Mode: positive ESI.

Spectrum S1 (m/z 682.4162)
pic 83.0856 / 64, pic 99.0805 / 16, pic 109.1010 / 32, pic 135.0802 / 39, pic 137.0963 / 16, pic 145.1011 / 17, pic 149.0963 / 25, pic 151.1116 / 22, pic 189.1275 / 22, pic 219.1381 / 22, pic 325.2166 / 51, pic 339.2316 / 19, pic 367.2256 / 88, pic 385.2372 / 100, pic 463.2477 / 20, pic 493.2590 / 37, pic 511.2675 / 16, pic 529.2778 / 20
Fragments: 385.2372 C24H33O4+, 367.2256 C24H31O3+, 325.2166 C22H29O2+, 135.0802 C9H11O+, 109.1010 C8H13+, 83.0856 C6H11+. C36H60NO11+; most likely C36H56O11 as [M+NH4]+. No structure assigned. Elutes at 173 s.

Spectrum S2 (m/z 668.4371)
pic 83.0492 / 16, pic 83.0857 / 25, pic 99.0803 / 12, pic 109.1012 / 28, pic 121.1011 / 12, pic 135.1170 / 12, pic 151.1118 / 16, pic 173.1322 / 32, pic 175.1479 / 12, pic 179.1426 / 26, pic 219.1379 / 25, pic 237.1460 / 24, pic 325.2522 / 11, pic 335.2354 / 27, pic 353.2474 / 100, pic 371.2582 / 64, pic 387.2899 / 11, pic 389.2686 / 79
Main product ions: 389.2686 C24H37O4+, 371.2582 C24H35O3+, 353.2474 C24H33O2+. C36H62NO10+; most likely C36H58O10 as [M+NH4]+. No structure assigned. Class: Steroids and steroid derivatives. Elutes at 179 s.

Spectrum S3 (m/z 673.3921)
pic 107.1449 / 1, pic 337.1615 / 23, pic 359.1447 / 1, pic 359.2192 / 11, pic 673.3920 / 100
The ion is C36H58NaO10+. Elutes at 180 s.

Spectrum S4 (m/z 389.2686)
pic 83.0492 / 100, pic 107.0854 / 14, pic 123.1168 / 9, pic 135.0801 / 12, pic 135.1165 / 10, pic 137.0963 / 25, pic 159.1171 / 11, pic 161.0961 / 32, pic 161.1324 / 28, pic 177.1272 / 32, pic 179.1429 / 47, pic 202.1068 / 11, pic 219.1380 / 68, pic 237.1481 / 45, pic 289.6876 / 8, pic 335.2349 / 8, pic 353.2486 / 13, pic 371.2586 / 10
Main product ions: 237.1481 C14H21O3+, 219.1380 C14H19O2+, 179.1429 C12H19O+, 177.1272 C12H17O+, 161.0961 C11H13O+, 83.0492 C5H7O+. The ion is C24H37O4+. Elutes at 180 s.

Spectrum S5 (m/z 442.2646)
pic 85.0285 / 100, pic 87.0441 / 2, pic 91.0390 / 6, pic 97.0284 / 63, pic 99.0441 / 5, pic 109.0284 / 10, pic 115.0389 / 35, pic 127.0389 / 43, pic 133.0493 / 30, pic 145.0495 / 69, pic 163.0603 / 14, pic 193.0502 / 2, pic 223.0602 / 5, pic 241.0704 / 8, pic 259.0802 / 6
[M+NH4]+ of 2-octoxy-6-[[(2S,3R,4S,5R)-3,4,5-trihydroxyoxan-2-yl]oxymethyl]oxane-3,4,5-triol (C19H36O10); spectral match. CCCCCCCCOC1OC(COC2OCC(O)C(O)C2O)C(O)C(O)C1O Isomers are not excluded. Elutes at 192 s.

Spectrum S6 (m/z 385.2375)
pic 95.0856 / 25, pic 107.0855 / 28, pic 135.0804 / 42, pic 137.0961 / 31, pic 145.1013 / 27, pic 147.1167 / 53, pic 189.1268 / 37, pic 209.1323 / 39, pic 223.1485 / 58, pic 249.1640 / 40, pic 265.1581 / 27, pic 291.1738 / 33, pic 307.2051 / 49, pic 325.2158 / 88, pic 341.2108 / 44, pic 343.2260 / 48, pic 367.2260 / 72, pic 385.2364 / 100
Fragments: 367.2260 C24H31O3+, 343.2260 C22H31O3+, 325.2158 C22H29O2+, 307.2051 C22H27O+, 223.1485 C17H19+, 147.1167 C11H15+. The ion is C24H33O4+. Possibly formed in the source. Elutes at 192 s.

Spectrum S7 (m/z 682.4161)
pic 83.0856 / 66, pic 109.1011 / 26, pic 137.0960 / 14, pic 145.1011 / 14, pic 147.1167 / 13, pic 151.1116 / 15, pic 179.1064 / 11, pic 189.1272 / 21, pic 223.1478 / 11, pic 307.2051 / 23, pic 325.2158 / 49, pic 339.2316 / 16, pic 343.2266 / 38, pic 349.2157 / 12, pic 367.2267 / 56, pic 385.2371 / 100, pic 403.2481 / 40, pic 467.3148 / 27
Assigned ions: 403.2481 C24H35O5+, 385.2371 C24H33O4+, 367.2267 C24H31O3+, 343.2266 C22H31O3+, 325.2158 C22H29O2+, 83.0856 C6H11+. C36H60NO11+; most likely C36H56O11 as [M+NH4]+. No structure assigned. Elutes at 193 s.

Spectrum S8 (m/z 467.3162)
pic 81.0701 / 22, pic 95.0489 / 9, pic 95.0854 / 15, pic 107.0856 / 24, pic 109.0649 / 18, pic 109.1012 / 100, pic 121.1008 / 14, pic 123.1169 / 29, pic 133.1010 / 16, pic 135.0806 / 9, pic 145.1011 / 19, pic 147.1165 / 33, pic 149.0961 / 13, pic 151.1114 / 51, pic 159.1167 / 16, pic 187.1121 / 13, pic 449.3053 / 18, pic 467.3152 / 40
The ion is C30H43O4+. Possibly formed in the source. Elutes at 193 s.

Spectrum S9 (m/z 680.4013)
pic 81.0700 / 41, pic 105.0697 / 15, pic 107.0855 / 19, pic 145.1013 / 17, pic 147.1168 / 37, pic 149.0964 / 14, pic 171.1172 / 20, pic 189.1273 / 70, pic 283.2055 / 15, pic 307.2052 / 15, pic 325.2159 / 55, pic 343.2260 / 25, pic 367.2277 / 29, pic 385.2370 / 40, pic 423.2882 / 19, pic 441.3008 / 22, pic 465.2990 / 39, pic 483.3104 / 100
Fragment formulas: 483.3104 C30H43O5+, 325.2159 C22H29O2+, 189.1273 C13H17O+, 81.0700 C6H9+. C36H58NO11+; most likely C36H54O11 as [M+NH4]+. No structure assigned. Elutes at 194 s.

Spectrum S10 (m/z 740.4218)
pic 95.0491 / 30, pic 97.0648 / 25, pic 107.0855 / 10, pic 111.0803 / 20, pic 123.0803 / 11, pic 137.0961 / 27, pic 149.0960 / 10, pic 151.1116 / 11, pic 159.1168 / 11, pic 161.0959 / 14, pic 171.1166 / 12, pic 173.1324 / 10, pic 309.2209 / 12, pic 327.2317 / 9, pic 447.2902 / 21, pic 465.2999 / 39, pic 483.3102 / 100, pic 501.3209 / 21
C38H62NO13+; most likely C38H58O13 as [M+NH4]+. No structure assigned. Elutes at 202 s.
Possible structures for C38H58O13 [M+NH4]+ (probability): CC(=O)OC(C)(C)C=CC(=O)C(C)(O)C1C(O)CC2(C)C3CC=C4C(CC(OC5OC(CO)C(O)C(O)C5O)C(O)C4(C)C)C3(C)C(=O)CC12C 0.20 | something else 0.80

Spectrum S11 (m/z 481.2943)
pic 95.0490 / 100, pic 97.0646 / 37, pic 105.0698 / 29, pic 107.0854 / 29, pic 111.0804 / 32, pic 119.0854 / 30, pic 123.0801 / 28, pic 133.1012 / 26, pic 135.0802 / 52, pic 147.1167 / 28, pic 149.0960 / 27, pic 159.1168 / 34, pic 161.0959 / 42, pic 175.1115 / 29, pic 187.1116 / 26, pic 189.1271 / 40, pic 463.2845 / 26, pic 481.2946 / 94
Assigned ions: 161.0959 C11H13O+, 135.0802 C9H11O+, 95.0490 C6H7O+. The ion is C30H41O5+. Class: Steroids and steroid derivatives. Elutes at 207 s.

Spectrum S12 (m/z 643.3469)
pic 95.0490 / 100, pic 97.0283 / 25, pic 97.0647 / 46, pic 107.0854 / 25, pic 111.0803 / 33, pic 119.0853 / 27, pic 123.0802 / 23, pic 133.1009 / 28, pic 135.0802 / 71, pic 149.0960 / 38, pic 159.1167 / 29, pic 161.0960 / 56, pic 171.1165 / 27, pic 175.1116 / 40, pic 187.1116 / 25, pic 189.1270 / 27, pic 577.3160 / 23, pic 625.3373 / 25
Fragments: 175.1116 C12H15O+, 161.0960 C11H13O+, 149.0960 C10H13O+, 135.0802 C9H11O+, 97.0647 C6H9O+, 95.0490 C6H7O+. The ion is C36H51O10+. Elutes at 207 s.

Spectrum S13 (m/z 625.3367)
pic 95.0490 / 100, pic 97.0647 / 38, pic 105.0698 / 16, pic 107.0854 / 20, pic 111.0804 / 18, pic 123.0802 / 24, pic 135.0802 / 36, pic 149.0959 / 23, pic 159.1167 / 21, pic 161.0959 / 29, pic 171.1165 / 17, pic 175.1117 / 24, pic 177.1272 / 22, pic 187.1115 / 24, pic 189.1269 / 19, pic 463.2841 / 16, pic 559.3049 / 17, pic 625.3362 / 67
The ion is C36H49O9+. Elutes at 208 s.

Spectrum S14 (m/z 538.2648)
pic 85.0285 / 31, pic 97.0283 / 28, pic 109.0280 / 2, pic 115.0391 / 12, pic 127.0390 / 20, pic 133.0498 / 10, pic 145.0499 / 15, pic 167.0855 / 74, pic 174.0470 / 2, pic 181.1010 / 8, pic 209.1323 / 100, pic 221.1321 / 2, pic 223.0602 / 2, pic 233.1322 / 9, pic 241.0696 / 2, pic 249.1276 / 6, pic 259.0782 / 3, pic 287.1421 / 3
Main product ions: 209.1323 C16H17+, 167.0855 C13H11+, 145.0499 C6H9O4+, 127.0390 C6H7O3+, 97.0283 C5H5O2+, 85.0285 C4H5O2+. C27H40NO10+; most likely C27H36O10 as [M+NH4]+. No structure assigned. Elutes at 216 s.

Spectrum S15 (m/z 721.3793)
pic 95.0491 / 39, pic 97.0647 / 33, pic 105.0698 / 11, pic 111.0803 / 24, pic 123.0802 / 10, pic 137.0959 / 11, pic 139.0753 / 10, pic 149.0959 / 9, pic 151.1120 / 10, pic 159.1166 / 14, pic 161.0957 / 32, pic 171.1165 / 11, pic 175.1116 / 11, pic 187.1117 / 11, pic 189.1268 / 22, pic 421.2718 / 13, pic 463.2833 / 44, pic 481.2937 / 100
C38H56O13, seen as [M+H]+. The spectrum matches Cucurbitacin B 2-O-beta-D-glucoside, CC(=O)OC(C)(C)C=CC(=O)C(C)(O)C1C(O)CC2(C)C3CC=C4C(CC(OC5OC(CO)C(O)C(O)C5O)C(=O)C4(C)C)C3(C)C(=O)CC12C (MSI level 2). A positional isomer or stereoisomer could give the same spectrum. Elutes at 221 s.

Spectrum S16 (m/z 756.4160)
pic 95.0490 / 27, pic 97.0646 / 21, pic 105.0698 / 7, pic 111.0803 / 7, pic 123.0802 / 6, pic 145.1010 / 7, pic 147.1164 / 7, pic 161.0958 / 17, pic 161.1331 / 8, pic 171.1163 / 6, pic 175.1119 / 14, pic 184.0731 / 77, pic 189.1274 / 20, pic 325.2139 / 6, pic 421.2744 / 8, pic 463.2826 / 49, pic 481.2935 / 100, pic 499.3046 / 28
Fragment formulas: 499.3046 C30H43O6+, 189.1274 C13H17O+, 175.1119 C12H15O+, 161.0958 C11H13O+, 97.0646 C6H9O+, 95.0490 C6H7O+. Formula only (level 4): ion C38H62NO14+; adduct uncertain. Elutes at 221 s.

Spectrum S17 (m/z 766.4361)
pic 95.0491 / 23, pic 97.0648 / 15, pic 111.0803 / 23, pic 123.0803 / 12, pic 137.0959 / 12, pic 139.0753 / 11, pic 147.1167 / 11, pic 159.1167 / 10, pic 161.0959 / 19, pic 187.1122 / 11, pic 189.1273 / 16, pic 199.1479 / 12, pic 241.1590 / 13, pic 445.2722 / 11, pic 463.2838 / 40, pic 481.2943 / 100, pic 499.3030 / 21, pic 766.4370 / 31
Assigned ions: 481.2943 C30H41O5+, 111.0803 C7H11O+, 95.0491 C6H7O+. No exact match. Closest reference: Cucurbitacin B 2-O-beta-D-glucoside, CC(=O)OC(C)(C)C=CC(=O)C(C)(O)C1C(O)CC2(C)C3CC=C4C(CC(OC5OC(CO)C(O)C(O)C5O)C(=O)C4(C)C)C3(C)C(=O)CC12C ([M+NH4]+ 738.4059), shifted by +28.0313 (+C2H4). That gives C40H60O13 ([M+NH4]+). The scaffold is a hypothesis. Elutes at 221 s.

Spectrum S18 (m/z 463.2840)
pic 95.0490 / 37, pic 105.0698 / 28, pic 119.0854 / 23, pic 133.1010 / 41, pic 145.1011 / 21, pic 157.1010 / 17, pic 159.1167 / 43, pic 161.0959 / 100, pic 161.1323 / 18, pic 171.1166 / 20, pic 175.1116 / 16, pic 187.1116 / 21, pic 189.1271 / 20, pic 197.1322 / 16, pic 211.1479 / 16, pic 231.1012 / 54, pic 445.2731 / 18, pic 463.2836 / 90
Fragments: 231.1012 C14H15O3+, 161.0959 C11H13O+, 159.1167 C12H15+, 133.1010 C10H13+. The ion is C30H39O4+. Elutes at 221 s.

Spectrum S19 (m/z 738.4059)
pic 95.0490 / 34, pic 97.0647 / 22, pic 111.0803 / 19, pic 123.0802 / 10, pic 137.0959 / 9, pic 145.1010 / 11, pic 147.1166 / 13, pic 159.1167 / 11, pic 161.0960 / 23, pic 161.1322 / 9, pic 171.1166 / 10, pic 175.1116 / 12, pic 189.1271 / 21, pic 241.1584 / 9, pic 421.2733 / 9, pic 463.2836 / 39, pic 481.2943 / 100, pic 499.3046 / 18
Putatively Cucurbitacin B 2-O-beta-D-glucoside (C38H56O13, [M+NH4]+): CC(=O)OC(C)(C)C=CC(=O)C(C)(O)C1C(O)CC2(C)C3CC=C4C(CC(OC5OC(CO)C(O)C(O)C5O)C(=O)C4(C)C)C3(C)C(=O)CC12C Regioisomers cannot be ruled out by MS2. Elutes at 221 s.

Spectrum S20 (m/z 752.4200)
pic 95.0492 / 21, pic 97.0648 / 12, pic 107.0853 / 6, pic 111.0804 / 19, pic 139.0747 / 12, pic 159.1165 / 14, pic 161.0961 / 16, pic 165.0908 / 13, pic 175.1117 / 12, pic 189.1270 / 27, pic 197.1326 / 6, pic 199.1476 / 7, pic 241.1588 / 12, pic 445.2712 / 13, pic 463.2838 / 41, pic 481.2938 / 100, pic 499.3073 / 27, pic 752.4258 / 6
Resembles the [M+NH4]+ spectrum of Cucurbitacin B 2-O-beta-D-glucoside (CC(=O)OC(C)(C)C=CC(=O)C(C)(O)C1C(O)CC2(C)C3CC=C4C(CC(OC5OC(CO)C(O)C(O)C5O)C(=O)C4(C)C)C3(C)C(=O)CC12C, m/z 738.4059); the precursor differs by +CH2. Likely C39H58O13, observed as [M+NH4]+. Treat the relationship as a lead only. Elutes at 222 s.

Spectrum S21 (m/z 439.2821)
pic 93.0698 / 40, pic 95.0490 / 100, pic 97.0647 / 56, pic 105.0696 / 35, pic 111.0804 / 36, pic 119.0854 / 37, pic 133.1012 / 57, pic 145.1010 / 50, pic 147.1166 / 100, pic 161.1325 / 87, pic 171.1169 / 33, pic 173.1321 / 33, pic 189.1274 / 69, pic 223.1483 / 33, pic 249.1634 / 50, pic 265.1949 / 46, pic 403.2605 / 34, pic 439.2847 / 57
Main product ions: 189.1274 C13H17O+, 161.1325 C12H17+, 147.1166 C11H15+, 95.0490 C6H7O+. The ion is C28H39O4+. Class: Steroids and steroid derivatives. Elutes at 223 s.

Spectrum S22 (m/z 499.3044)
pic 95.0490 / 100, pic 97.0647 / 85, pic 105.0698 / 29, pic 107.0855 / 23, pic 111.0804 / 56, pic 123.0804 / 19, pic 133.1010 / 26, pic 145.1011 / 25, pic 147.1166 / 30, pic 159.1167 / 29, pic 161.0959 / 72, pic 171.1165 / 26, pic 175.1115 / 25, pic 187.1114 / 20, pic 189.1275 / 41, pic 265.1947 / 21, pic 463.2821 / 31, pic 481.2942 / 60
The ion is C30H43O6+. Elutes at 224 s.

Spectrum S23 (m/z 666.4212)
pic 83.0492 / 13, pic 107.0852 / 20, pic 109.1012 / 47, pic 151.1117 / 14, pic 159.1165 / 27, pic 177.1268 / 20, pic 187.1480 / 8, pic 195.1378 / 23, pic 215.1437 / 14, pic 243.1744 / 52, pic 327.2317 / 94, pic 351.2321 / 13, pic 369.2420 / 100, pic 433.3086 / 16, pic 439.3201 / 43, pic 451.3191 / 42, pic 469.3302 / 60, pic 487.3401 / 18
C36H60NO10+; most likely C36H56O10 as [M+NH4]+. No structure assigned. Elutes at 227 s.

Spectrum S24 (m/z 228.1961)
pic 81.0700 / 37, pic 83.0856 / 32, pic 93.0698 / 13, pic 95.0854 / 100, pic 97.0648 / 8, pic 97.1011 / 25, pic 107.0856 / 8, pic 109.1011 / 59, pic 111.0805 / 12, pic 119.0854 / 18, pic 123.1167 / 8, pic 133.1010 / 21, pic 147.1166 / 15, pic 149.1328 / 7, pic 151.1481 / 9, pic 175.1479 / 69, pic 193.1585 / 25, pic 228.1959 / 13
The ion is C13H26NO2+. Class: Fatty Acyls. Elutes at 244 s.

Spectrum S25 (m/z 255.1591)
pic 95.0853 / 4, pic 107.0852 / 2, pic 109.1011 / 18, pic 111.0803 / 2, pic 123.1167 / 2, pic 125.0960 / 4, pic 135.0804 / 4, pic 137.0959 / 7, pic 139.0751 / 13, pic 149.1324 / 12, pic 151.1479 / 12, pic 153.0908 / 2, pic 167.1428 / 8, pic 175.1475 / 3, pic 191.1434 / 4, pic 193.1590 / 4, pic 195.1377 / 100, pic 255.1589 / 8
The ion is C14H23O4+. Elutes at 248 s.

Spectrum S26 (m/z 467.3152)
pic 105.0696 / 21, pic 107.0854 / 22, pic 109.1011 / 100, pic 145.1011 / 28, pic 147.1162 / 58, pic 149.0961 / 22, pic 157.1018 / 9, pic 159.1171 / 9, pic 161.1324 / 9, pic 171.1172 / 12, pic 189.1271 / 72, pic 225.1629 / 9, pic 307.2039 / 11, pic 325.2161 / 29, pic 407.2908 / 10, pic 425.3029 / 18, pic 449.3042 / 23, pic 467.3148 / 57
The ion is C30H43O4+. Elutes at 249 s.

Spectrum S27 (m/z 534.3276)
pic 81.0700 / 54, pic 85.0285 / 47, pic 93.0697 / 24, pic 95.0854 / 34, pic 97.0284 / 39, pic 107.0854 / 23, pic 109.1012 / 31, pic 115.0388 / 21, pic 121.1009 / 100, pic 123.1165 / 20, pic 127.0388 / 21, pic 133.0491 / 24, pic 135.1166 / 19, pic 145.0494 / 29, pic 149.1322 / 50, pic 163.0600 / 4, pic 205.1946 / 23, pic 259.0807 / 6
Fragment formulas: 149.1322 C11H17+, 121.1009 C9H13+, 85.0285 C4H5O2+, 81.0700 C6H9+. C26H48NO10+; most likely C26H44O10 as [M+NH4]+. No structure assigned. Elutes at 253 s.
Possible structures for C26H44O10 [M+NH4]+ (probability): CC1CCC(C(C)(C)OC2OC(COC3OCC(O)C(O)C3O)C(O)C(O)C2O)CC2=C1CCC2C 0.08 | C=CC(C)(CCC=C(C)CCC=C(C)C)OC1OC(COC2OCC(O)C(O)C2O)C(O)C(O)C1O (in silico) 0.04 | something else 0.88

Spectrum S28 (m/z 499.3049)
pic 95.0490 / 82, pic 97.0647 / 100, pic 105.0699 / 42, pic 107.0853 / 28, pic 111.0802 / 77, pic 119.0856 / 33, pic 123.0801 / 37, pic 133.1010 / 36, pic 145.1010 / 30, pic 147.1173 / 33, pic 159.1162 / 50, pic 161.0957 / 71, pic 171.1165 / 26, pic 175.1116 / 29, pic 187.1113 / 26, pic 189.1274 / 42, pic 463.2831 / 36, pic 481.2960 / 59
Peaks explained: 481.2960 C30H41O5+, 161.0957 C11H13O+, 159.1162 C12H15+, 111.0802 C7H11O+, 97.0647 C6H9O+, 95.0490 C6H7O+. The ion is C30H43O6+. Elutes at 264 s.

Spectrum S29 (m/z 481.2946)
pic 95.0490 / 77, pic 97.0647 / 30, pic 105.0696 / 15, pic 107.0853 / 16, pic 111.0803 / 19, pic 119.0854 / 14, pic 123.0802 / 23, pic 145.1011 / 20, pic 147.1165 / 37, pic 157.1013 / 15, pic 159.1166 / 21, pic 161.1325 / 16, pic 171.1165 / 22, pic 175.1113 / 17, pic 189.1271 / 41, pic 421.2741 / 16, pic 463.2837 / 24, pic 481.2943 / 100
The ion is C30H41O5+. Class: Steroids and steroid derivatives. Elutes at 264 s.

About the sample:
Organism: Cucumis melo
Mass spectrometer: Q Exactive
Preparation in this study: Radicles cut in three sections, extracted with 1 ml methanol, 2 h incubation, centrifuged. Q Exactive with Vanquish UHPLC, C18 Kinetex column, water/acetonitrile with 0.1% formic acid, positive mode data-dependent MS/MS.
This injection: extract: methanol; material: radicle section (root); treatment: Bacillus subtilis tasA mutant; time: 5 days after seed treatment; root section: mitad
Dataset: Roots metabolome analysis bacteria
Repository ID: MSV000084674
